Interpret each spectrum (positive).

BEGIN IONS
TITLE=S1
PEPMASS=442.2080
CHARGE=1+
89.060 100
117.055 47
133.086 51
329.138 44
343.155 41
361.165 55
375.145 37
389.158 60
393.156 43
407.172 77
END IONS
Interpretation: Main product ions: 407.172 C21H27O8+, 89.060 C4H9O2+. C21H32NO9+; most likely C21H28O9 as [M+NH4]+. No structure assigned. Estimated probability 0.98. Retention 6.1 min.

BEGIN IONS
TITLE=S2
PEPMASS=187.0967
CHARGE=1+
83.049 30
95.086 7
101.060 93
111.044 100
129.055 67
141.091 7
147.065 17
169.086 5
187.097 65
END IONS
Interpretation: Fragments: 129.055 C6H9O3+, 111.044 C6H7O2+, 101.060 C5H9O2+. The ion is C9H15O4+. Estimated probability 0.99. Retention 6.1 min.

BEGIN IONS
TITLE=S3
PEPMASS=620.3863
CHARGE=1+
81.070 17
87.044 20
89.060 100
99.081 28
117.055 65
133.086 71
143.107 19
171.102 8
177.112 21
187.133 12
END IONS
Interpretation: C27H58NO14+; most likely C27H54O14 as [M+NH4]+. No structure assigned. Estimated probability 0.99. Retention 6.2 min.

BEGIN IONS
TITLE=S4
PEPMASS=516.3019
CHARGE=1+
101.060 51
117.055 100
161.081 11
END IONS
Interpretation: Fragment formulas: 161.081 C7H13O4+, 117.055 C5H9O3+, 101.060 C5H9O2+. C22H46NO12+; most likely C22H42O12 as [M+NH4]+. No structure assigned. Estimated probability 0.98. Retention 6.2 min.
Structure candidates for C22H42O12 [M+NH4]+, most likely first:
- CCOC(=O)CCOCCOCCOCCOCCOCCOCCOCCOCC(=O)OC, p=0.06
- COC(=O)COCCOCCOCCOCCOCCOCCOCCOCCOCC(C)=O (in silico), p=0.05
- COC(=O)CCCOCCOCCOCCOCCOCCOCCOCCOCC(=O)OC (in silico), p=0.03
- not listed, p=0.86

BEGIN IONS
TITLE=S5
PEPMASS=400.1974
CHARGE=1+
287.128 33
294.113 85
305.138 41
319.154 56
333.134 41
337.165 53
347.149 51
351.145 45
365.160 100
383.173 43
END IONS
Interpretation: Peaks explained: 365.160 C19H25O7+, 337.165 C18H25O6+, 319.154 C18H23O5+. C19H30NO8+; most likely C19H26O8 as [M+NH4]+. No structure assigned. Estimated probability 0.94. Retention 6.3 min.

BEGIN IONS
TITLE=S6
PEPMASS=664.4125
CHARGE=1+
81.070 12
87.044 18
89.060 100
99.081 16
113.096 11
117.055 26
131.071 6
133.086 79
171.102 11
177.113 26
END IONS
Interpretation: C29H62NO15+; most likely C29H58O15 as [M+NH4]+. No structure assigned. Estimated probability 0.90. Retention 6.4 min.

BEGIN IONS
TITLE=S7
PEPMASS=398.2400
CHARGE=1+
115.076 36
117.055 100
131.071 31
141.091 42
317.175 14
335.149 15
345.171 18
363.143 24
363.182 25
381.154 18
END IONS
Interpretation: Peaks explained: 141.091 C8H13O2+, 117.055 C5H9O3+. C17H36NO9+; most likely C17H32O9 as [M+NH4]+. No structure assigned. Class: Carboxylic acids and derivatives. Estimated probability 0.95. Retention 6.4 min.

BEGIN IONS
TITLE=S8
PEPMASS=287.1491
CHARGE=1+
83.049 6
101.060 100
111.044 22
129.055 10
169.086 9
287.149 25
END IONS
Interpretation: C14H23O6+; most likely C14H22O6 as [M+H]+. No structure assigned. Estimated probability 0.71. Retention 6.5 min.

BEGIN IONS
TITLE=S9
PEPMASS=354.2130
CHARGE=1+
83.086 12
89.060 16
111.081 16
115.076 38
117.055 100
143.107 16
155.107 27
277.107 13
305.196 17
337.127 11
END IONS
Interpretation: C15H32NO8+; most likely C15H28O8 as [M+NH4]+. No structure assigned. Estimated probability 0.90. Retention 6.6 min.

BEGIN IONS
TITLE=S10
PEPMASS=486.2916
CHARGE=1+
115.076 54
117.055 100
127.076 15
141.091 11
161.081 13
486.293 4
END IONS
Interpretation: Peaks explained: 127.076 C7H11O2+, 117.055 C5H9O3+, 115.076 C6H11O2+. C21H44NO11+; most likely C21H40O11 as [M+NH4]+. No structure assigned. Class: Carboxylic acids and derivatives. Estimated probability 0.94. Retention 6.7 min.

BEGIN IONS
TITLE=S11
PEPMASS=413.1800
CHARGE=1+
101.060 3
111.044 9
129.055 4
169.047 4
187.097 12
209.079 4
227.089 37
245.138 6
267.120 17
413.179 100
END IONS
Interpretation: C18H30NaO9+; most likely C18H30O9 as [M+Na]+. No structure assigned. Estimated probability 0.98. Retention 6.7 min.

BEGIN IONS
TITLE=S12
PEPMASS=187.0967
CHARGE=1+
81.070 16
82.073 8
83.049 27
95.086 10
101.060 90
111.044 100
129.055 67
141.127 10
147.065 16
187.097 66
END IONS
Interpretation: The ion is C9H15O4+. May be an in-source fragment. Estimated probability 0.99. Retention 6.7 min.

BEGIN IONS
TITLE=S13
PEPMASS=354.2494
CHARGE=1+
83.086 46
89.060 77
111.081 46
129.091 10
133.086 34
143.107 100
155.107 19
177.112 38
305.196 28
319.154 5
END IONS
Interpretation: C16H36NO7+; most likely C16H32O7 as [M+NH4]+. No structure assigned. Estimated probability 0.94. Retention 6.7 min.

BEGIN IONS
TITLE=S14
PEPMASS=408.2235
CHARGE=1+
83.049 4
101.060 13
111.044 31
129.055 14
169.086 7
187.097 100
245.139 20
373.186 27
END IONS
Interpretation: Fragment formulas: 187.097 C9H15O4+, 111.044 C6H7O2+. C18H34NO9+; most likely C18H30O9 as [M+NH4]+. No structure assigned. Class: Carboxylic acids and derivatives. Estimated probability 0.99. Retention 6.8 min.
Structure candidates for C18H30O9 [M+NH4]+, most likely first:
- CC(COC(=O)CCCCC(=O)O)OCC(C)OC(=O)CCCCC(=O)O, p=0.19
- CC(COCC(C)OC(=O)CCCCC(=O)O)OC(=O)CCCCC(=O)O (in silico), p=0.08
- not listed, p=0.73

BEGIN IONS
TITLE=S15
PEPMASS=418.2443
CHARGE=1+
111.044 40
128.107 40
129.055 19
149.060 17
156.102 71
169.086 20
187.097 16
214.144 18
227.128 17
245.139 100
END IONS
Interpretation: C20H36NO8+; most likely C20H35NO8 as [M+H]+. No structure assigned. Estimated probability 0.90. Retention 6.8 min.

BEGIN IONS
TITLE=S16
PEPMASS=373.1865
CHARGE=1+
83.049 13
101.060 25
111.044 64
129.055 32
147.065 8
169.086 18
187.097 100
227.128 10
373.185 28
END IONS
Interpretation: The ion is C18H29O8+. Estimated probability 0.96. Retention 6.8 min.

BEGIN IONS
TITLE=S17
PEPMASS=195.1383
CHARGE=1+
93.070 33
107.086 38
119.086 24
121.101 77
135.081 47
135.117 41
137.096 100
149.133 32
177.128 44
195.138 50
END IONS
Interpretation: The ion is C12H19O2+. Estimated probability 1.00. Retention 6.8 min.

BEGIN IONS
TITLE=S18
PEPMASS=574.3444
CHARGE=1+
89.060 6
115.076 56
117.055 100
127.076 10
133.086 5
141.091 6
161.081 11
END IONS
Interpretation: C25H52NO13+; most likely C25H48O13 as [M+NH4]+. No structure assigned. Class: Carboxylic acids and derivatives. Estimated probability 0.97. Retention 6.9 min.
Structure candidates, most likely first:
- C=COCCOCCOCCOCCOCCOCCOCCOCCOCCOCCOCC(=O)OC as [M+NH4]+, p=0.42
- CCCC(=O)OCCOCCOCCOCCOCCOCCOCCOCCOCCOCC(=O)OC as [M+NH4]+, p=0.08
- C=COCCOCCOCCOCCOCCOCCOCCOCCOCCOCCOCCC(=O)O as [M+NH4]+, p=0.08
- COC(=O)COCCOCCOCCOCCOCCOCCOCCOCCOCC(=O)OC(C)(C)C as [M+NH4]+, p=0.04
- COC(=O)COCCOCCOCCOCCOCCOCCOCCOCCOCCOCCOCCN as [M+H]+, p=0.04
- not listed, p=0.34

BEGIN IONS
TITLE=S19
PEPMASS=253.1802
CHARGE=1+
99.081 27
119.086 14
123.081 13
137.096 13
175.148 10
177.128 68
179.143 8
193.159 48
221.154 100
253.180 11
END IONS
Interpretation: Fragments: 221.154 C14H21O2+, 177.128 C12H17O+. The ion is C15H25O3+. Class: Fatty Acyls. Estimated probability 1.00. Retention 7.0 min.

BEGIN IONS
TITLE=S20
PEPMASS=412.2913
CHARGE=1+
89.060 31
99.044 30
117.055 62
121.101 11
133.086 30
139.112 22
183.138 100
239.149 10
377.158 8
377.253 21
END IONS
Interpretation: C19H42NO8+; most likely C19H38O8 as [M+NH4]+. No structure assigned. Estimated probability 0.95. Retention 7.0 min.

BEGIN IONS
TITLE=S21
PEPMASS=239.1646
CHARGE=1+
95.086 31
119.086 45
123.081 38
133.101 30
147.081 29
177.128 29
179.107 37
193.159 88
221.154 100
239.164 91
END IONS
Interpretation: The ion is C14H23O3+. Estimated probability 1.00. Retention 7.0 min.

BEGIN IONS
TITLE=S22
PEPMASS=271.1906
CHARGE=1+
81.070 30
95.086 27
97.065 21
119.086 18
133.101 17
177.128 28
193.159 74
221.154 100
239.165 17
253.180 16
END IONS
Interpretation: C15H27O4+; most likely C15H26O4 as [M+H]+. No structure assigned. Estimated probability 0.83. Retention 7.0 min.

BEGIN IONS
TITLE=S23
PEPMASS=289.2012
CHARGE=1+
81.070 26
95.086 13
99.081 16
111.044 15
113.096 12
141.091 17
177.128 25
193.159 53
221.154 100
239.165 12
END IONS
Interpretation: C15H29O5+; most likely C15H28O5 as [M+H]+. No structure assigned. Estimated probability 0.99. Retention 7.0 min.

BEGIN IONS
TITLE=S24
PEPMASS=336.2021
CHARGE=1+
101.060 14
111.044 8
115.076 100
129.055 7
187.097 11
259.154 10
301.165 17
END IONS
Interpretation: Main product ions: 301.165 C15H25O6+, 187.097 C9H15O4+, 115.076 C6H11O2+, 101.060 C5H9O2+. C15H30NO7+; most likely C15H26O7 as [M+NH4]+. No structure assigned. Estimated probability 0.99. Retention 7.1 min.

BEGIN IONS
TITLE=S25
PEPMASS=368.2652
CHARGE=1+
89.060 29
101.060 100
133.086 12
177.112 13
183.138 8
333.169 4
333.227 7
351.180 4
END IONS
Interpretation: Fragments: 177.112 C8H17O4+, 101.060 C5H9O2+, 89.060 C4H9O2+. C17H38NO7+; most likely C17H34O7 as [M+NH4]+. No structure assigned. Estimated probability 0.96. Retention 7.1 min.

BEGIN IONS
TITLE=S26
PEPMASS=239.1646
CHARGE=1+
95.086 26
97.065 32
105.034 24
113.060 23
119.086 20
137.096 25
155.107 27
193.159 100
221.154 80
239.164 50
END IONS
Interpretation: Fragments: 221.154 C14H21O2+, 193.159 C13H21O+. The ion is C14H23O3+. Estimated probability 1.00. Retention 7.1 min.

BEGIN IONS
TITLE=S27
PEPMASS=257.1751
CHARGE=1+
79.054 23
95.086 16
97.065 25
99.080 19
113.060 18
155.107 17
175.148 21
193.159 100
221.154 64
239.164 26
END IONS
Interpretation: Fragments: 239.164 C14H23O3+, 221.154 C14H21O2+, 193.159 C13H21O+, 175.148 C13H19+, 97.065 C6H9O+, 79.054 C6H7+. The ion is C14H25O4+. Estimated probability 1.00. Retention 7.1 min.

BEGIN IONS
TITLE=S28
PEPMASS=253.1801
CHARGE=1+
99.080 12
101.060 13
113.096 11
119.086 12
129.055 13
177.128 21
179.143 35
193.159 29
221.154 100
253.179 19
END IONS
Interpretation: Fragments: 221.154 C14H21O2+, 179.143 C12H19O+. C15H25O3+; most likely C15H24O3 as [M+H]+. No structure assigned. Class: Fatty Acyls. Estimated probability 0.72. Retention 7.1 min.

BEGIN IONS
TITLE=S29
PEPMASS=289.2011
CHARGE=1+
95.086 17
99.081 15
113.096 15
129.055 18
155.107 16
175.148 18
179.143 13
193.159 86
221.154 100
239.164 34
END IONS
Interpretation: C15H29O5+; most likely C15H28O5 as [M+H]+. No structure assigned. Estimated probability 1.00. Retention 7.2 min.

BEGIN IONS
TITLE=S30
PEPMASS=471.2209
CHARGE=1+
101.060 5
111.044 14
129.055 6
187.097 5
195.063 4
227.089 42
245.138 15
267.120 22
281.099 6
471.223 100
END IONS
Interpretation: C21H36NaO10+; most likely C21H36O10 as [M+Na]+. No structure assigned. Estimated probability 0.97. Retention 7.2 min.

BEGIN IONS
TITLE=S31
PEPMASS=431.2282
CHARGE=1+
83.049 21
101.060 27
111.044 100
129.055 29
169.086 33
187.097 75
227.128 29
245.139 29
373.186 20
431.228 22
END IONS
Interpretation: The ion is C21H35O9+. Estimated probability 0.92. Retention 7.2 min.

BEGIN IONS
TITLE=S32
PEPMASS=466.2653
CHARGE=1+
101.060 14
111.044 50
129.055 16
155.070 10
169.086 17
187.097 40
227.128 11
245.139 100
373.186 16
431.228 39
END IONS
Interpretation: Main product ions: 431.228 C21H35O9+, 245.139 C12H21O5+, 187.097 C9H15O4+, 111.044 C6H7O2+. C21H40NO10+; most likely C21H36O10 as [M+NH4]+. No structure assigned. Estimated probability 0.95. Retention 7.2 min.

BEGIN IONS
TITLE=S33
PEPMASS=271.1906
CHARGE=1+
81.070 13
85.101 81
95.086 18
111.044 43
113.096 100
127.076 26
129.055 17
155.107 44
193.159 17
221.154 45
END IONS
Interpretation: C15H27O4+; most likely C15H26O4 as [M+H]+. No structure assigned. Estimated probability 0.98. Retention 7.3 min.

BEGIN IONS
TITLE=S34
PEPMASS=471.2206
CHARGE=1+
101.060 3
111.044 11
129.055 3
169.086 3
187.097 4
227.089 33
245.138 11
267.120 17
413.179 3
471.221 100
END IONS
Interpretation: Fragment formulas: 267.120 C12H20NaO5+, 227.089 C9H16NaO5+, 111.044 C6H7O2+. C21H36NaO10+; most likely C21H36O10 as [M+Na]+. No structure assigned. Estimated probability 0.99. Retention 7.3 min.

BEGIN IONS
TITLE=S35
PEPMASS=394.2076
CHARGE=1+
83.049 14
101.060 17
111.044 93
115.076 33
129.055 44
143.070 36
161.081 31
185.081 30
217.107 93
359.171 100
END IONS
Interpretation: C17H32NO9+; most likely C17H28O9 as [M+NH4]+. No structure assigned. Estimated probability 1.00. Retention 7.3 min.

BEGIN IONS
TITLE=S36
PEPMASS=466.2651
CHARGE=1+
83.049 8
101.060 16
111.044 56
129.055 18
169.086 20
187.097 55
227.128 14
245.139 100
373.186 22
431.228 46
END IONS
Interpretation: C21H40NO10+; most likely C21H36O10 as [M+NH4]+. No structure assigned. Estimated probability 0.95. Retention 7.3 min.

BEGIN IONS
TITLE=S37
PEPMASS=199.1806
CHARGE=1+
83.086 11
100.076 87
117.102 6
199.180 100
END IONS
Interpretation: Assigned ions: 117.102 C5H13N2O+, 100.076 C5H10NO+, 83.086 C6H11+. C11H23N2O+; most likely C11H22N2O as [M+H]+. No structure assigned. Estimated probability 0.94. Retention 7.5 min.
Structure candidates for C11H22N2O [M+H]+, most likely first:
- O=CNCCCCNC1CCCCC1 (in silico), p=0.07
- 5-(cyclohexylamino)pentanamide, NC(=O)CCCCNC1CCCCC1, p=0.04
- N-[3-(cyclohexylamino)propyl]acetamide, CC(=O)NCCCNC1CCCCC1 (in silico), p=0.04
- not listed, p=0.85

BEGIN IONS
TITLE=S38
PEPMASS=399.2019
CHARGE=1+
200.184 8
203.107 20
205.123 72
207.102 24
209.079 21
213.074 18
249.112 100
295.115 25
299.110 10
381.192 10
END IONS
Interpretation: No annotation. Retention 7.5 min.

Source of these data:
Source given for the study: environmental samples
Instrument: Q Exactive
Preparation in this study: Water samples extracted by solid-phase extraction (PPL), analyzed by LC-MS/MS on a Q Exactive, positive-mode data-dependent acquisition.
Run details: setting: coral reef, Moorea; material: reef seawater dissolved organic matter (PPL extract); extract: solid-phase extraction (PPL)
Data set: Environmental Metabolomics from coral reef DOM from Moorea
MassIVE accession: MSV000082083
